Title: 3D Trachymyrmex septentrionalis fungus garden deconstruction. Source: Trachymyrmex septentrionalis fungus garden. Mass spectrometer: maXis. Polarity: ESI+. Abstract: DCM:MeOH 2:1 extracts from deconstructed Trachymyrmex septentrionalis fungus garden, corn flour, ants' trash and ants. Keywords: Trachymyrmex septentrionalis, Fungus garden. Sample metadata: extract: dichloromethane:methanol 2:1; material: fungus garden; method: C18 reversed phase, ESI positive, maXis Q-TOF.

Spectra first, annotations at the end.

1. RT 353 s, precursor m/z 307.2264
107.0491 26.2% <C7H7O+>
123.0437 16.2% <C7H7O2+ loss of C12H24O>
123.1189 12.2%
131.0889 11.8%
151.1098 14.8%
173.1288 10.6%
175.1142 19.3%
177.0918 100.0% <C11H13O2+ loss of C8H18O>
205.1218 13.8% <C13H17O2+ loss of C6H14O>
245.1876 37.2%
2. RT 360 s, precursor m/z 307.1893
109.0286 8.4% <C6H5O2+ loss of C12H22O2>
159.0845 11.5%
167.0224 9.1%
173.0979 33.2% <C12H13O+ loss of C6H14O3>
177.0924 42.2% <C11H13O2+ loss of C7H14O2>
186.0995 10.3%
191.1075 48.3% <C12H15O2+ loss of C6H12O2>
205.1225 9.7% <C13H17O2+ loss of C5H10O2>
243.1768 100.0% <C17H23O+ loss of CH2O2 + H2O>
244.1796 15.3%
3. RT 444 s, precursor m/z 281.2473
95.0876 89.6%
105.0723 67.6%
107.0870 55.7% <C8H11+ loss of C10H22O2>
109.1031 64.9%
119.0865 73.7% <C9H11+ loss of C9H22O2>
121.1023 46.9% <C9H13+ loss of C9H20O2>
133.1023 100.0% <C10H13+ loss of C8H20O2>
147.1186 70.6%
161.1332 60.4%
245.2264 46.2% <C18H29+ loss of 2 H2O>
4. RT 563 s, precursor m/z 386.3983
282.3149 66.4% <C19H40N+ loss of C5H12O2>
283.3185 9.5%
284.3308 100.0% <C19H42N+ loss of C5H10O2>
285.3354 12.0%
296.3316 3.3%
300.3255 74.2% <C19H42NO+ loss of C5H10O>
301.3289 15.6%
368.3884 20.9% <C24H50NO+ loss of H2O>
369.3917 6.2%
386.3983 3.1% <C24H52NO2+ precursor>
5. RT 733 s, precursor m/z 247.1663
107.0604 8.0% <C6H7N2+ loss of C6H12N4>
124.0882 100.0% <C6H10N3+ loss of C6H9N3>
125.0887 5.3%
148.0876 31.1% <C8H10N3+ loss of C4H9N3>
149.0887 3.9%
162.1056 2.4%
165.1154 16.7%
189.1159 5.2%
204.1250 3.8%
207.1246 2.7%

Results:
1 (307.2264): Composition C19H31O3+; not identified further.
2 (307.1893): Composition C18H27O4+; not identified further.
3 (281.2473): Composition C18H33O2+; not identified further.
4 (386.3983): Likely formula C24H51NO2 ([M+H]+, ion C24H52NO2+).
5 (247.1663): Composition C12H19N6+; not identified further. This ion alone may not settle the call.
